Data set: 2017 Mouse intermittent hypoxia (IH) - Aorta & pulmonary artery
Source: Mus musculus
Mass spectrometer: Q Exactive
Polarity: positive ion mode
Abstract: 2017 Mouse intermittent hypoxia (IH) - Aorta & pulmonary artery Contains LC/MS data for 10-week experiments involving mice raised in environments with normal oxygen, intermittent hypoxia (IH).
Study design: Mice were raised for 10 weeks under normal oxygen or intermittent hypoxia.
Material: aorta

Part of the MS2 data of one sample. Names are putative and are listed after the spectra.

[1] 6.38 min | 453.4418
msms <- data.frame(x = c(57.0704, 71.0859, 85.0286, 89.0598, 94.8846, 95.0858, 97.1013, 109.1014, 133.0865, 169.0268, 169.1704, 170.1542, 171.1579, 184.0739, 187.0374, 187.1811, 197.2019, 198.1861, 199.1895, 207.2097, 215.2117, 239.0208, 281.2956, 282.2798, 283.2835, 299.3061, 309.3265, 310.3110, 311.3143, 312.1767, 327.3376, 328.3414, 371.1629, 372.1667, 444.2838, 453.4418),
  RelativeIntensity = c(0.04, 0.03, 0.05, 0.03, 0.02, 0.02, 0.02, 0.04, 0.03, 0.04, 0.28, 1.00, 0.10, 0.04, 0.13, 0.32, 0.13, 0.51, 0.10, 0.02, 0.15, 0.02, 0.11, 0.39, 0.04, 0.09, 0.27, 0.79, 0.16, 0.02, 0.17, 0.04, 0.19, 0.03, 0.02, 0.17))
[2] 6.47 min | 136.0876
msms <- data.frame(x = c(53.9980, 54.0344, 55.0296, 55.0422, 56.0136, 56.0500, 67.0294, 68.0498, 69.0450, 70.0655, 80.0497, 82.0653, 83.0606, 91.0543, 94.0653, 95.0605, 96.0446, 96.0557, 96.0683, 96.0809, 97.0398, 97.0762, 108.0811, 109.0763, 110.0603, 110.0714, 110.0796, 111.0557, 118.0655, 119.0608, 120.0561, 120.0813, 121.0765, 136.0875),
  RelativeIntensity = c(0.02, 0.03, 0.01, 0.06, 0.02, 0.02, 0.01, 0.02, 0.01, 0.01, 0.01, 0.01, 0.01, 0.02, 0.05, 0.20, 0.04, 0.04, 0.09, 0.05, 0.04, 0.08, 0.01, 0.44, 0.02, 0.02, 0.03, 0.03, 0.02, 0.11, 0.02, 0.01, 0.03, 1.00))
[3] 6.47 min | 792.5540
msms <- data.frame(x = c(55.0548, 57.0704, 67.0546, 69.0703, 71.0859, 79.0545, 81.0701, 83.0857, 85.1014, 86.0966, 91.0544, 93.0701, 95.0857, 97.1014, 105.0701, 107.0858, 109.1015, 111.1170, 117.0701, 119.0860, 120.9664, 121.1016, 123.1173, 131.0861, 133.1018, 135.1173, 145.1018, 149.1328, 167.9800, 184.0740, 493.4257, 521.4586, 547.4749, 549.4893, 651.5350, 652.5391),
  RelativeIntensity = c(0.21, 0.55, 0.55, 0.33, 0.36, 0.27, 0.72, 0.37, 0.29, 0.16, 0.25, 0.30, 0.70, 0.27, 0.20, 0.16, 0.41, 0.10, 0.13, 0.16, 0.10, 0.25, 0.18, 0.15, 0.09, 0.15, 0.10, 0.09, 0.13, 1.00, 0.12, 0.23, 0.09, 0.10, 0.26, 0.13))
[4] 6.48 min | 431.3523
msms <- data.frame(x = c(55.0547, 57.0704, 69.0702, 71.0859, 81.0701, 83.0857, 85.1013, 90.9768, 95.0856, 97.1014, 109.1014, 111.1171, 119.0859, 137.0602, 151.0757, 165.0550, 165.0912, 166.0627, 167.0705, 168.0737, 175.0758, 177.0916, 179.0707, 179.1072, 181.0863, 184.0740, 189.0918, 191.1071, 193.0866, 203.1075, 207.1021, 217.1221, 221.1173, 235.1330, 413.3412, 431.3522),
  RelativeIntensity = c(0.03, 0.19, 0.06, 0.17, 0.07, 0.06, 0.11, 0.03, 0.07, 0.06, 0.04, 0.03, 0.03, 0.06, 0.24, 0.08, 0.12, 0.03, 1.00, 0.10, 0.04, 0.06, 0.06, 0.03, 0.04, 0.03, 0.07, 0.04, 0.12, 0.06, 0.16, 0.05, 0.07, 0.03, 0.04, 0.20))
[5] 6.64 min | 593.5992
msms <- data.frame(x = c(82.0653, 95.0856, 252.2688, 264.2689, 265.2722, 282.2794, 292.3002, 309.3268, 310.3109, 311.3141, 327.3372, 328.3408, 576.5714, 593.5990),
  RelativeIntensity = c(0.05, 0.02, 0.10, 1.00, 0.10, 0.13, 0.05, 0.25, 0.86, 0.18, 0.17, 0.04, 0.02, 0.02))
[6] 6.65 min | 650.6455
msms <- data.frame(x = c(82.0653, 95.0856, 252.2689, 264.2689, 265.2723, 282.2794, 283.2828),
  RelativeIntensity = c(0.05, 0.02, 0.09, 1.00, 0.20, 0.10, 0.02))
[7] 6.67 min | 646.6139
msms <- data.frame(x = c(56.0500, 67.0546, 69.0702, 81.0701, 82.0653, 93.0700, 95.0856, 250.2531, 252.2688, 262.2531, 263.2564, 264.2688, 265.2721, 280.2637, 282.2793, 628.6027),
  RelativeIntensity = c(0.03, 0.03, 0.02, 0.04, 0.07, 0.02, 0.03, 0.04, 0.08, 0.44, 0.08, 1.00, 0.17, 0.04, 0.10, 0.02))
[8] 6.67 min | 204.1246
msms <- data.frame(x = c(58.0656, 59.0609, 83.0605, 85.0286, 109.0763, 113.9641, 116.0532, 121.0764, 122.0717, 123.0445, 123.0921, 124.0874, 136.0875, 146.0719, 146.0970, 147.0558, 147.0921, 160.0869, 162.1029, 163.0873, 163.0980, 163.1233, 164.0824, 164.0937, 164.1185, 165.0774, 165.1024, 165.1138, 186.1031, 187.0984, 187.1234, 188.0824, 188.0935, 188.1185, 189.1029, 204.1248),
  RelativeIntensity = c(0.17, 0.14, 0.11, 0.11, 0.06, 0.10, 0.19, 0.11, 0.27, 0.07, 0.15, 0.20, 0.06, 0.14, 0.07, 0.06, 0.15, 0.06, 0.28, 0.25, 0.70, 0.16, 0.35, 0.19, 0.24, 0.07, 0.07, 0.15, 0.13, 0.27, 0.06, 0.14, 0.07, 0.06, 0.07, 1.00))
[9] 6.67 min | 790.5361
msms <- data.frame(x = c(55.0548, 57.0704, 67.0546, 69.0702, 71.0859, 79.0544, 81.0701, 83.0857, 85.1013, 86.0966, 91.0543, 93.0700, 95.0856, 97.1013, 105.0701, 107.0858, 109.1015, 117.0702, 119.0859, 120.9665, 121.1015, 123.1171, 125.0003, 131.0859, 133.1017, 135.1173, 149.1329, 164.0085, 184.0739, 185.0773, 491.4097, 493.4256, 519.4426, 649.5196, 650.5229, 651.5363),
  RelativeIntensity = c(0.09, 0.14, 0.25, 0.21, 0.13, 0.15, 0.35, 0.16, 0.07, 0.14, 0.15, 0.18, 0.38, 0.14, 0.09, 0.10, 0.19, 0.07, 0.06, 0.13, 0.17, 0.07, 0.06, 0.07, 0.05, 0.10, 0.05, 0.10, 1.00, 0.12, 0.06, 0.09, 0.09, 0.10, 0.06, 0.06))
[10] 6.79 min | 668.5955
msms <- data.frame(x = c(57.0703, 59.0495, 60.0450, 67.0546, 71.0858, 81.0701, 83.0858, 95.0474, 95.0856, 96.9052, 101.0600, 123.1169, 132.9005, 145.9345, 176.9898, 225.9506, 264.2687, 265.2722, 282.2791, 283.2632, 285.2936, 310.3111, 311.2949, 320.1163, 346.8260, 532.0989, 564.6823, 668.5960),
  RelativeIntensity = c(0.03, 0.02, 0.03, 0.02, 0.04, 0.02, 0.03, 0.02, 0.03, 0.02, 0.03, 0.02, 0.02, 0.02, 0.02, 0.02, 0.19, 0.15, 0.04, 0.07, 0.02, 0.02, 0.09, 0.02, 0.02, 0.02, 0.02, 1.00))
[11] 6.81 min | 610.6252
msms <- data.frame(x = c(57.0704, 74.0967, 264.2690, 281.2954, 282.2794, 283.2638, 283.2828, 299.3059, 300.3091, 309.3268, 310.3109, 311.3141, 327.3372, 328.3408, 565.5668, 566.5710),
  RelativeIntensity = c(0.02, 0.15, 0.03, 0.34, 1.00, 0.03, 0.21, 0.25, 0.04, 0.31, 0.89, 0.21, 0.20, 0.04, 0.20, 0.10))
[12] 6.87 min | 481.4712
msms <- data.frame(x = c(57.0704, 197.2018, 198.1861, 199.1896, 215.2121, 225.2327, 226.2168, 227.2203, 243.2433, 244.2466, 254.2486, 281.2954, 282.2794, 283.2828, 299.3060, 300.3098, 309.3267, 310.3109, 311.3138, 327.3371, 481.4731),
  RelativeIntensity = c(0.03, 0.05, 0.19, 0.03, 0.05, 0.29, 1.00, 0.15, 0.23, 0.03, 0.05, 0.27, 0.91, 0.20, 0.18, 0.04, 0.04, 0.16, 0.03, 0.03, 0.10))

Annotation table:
1 (453.4418): Likely formula C28H56N2O2 ([M+H]+, ion C28H57N2O2+).
Possible structures for C28H56N2O2 [M+H]+ (probability): N-[2-(octanoylamino)ethyl]octadecanamide, CCCCCCCCCCCCCCCCCC(=O)NCCNC(=O)CCCCCCC 48%; CCCCCCCCCCCCCCCC(=O)NCCNC(=O)CCCCCCCCC (in silico) 3%; none of these 49%
2 (136.0876): Fragments: 119.0608 C7H7N2+, 109.0763 C6H9N2+, 97.0762 C5H9N2+, 96.0809 C6H10N+, 95.0605 C5H7N2+, 94.0653 C6H8N+. Composition C7H10N3+; not identified further.
3 (792.5540): Fragment formulas: 184.0740 C5H15NO4P+, 95.0857 C7H11+, 81.0701 C6H9+. Composition C45H79NO8P+; not identified further. Class: Glycerophospholipids.
4 (431.3523): Composition C28H47O3+; not identified further. Class: Prenol lipids.
5 (593.5992): Likely formula C38H76N2O2 ([M+H]+, ion C38H77N2O2+).
Possible structures for C38H76N2O2 [M+H]+ (probability): CCCCCCCCCCCCCCCCCC(=O)NCCNC(=O)CCCCCCCCCCCCCCCCC 43%; N-(2-aminoethyl)-N-octadecanoyloctadecanamide, CCCCCCCCCCCCCCCCCC(=O)N(CCN)C(=O)CCCCCCCCCCCCCCCCC 12%; none of these 45%
6 (650.6455): Level 3: Cer 18:1;O2/24:0 | C42H83NO3 | [M+H]+.
7 (646.6139): ceramide; Cer 42:3;O2; C42H79NO3; [M+H]+. Only the total of carbons and double bonds is known.
8 (204.1246): Fragments: 163.0980 C8H11N4+, 162.1029 C9H12N3+. Composition C10H14N5+; not identified further.
9 (790.5361): Composition C45H77NO8P+; not identified further. Class: Glycerophospholipids.
10 (668.5955): Lipid Cer 42:3;O2 (C42H79NO3, [M+Na]+); chains and positions are not fixed. This ion alone may not settle the call.
11 (610.6252): Composition C38H80N3O2+; not identified further. This ion alone may not settle the call.
12 (481.4712): Main product ions: 282.2794 C18H36NO+, 281.2954 C18H37N2+, 226.2168 C14H28NO+, 225.2327 C14H29N2+. Likely formula C30H60N2O2 ([M+H]+, ion C30H61N2O2+).
Possible structures for C30H60N2O2 [M+H]+ (probability): CCCCCCCCCCCCCCCC(=O)NCCNC(=O)CCCCCCCCCCC (in silico) 18%; none of these 82%
